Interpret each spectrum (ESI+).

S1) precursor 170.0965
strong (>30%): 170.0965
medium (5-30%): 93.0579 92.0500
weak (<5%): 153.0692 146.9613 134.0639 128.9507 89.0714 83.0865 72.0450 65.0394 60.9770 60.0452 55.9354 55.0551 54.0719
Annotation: The ion is C12H12N+. Likely class: Benzene and substituted derivatives. Estimated probability 1.00. Retention time: 14.3 min.
Peaks:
  170.0965 = precursor
  93.0579 = C6H7N+•
  92.0500 = C6H6N+ (C6H6 lost)
  65.0394 = C5H5+
  55.0551 = C4H7+

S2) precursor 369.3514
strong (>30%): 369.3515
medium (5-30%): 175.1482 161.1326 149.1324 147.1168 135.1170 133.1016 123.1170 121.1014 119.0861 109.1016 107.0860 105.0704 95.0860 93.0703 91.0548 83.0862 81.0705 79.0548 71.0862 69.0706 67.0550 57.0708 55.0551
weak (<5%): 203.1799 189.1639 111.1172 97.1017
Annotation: The ion is C27H45+. Likely class: Steroids and steroid derivatives. Estimated probability 1.00. Retention time: 14.6 min.
Peaks:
  369.3515 = precursor
  203.1799 = C15H23+
  189.1639 = C14H21+
  175.1482 = C13H19+
  161.1326 = C12H17+
  149.1324 = C11H17+
  147.1168 = C11H15+
  135.1170 = C10H15+
  133.1016 = C10H13+
  123.1170 = C9H15+
  121.1014 = C9H13+
  119.0861 = C9H11+
  111.1172 = C8H15+
  109.1016 = C8H13+
  107.0860 = C8H11+
  105.0704 = C8H9+
  97.1017 = C7H13+
  95.0860 = C7H11+
  93.0703 = C7H9+
  91.0548 = C7H7+
  83.0862 = C6H11+
  81.0705 = C6H9+
  79.0548 = C6H7+
  71.0862 = C5H11+
  69.0706 = C5H9+
  67.0550 = C5H7+
  57.0708 = C4H9+
  55.0551 = C4H7+
Ranked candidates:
  0.18 Cholestan-3-One, CC(C)CCCC(C)C1CCC2C3CCC4CC(=O)CCC4(C)C3CCC12C as [M+H-H2O]+
  0.07 5-beta-cholestan-3-beta,6-beta-diol, CC(C)CCCC(C)C1CCC2C3CC(O)C4CC(O)CCC4(C)C3CCC12C as [M+H-2H2O]+
  0.06 5beta-cholestane-3alpha,7alpha-diol, CC(C)CCCC(C)C1CCC2C3C(O)CC4CC(O)CCC4(C)C3CCC12C as [M+H-2H2O]+
  0.06 5alpha-Hydroxycholesterol, CC(C)CCCC(C)C1CCC2C3CCC4(O)CC(O)CCC4(C)C3CCC12C as [M+H-2H2O]+
  0.05 CC(C)CCCC(C)C1CCC2C3CCC4CC(O)CC(O)C4(C)C3CCC12C as [M+H-2H2O]+
  0.58 something else

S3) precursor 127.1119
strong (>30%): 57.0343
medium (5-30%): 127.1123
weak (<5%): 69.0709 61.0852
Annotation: The ion is C8H15O+. Estimated probability 0.92. Retention time: 14.7 min.
Peaks:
  127.1123 = precursor
  69.0709 = C5H9+ (C3H6O lost)
  57.0343 = C3H5O+ (C5H10 lost)

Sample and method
Organism: Mus musculus
Instrument: Q Exactive
Preparation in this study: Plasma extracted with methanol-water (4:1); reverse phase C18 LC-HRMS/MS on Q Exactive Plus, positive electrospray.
Run details: extract: methanol-water (4:1); strain: C57Bl/6j; method: C18 positive, Q Exactive Plus; treatment: control diet; material: blood plasma; health: healthy
Data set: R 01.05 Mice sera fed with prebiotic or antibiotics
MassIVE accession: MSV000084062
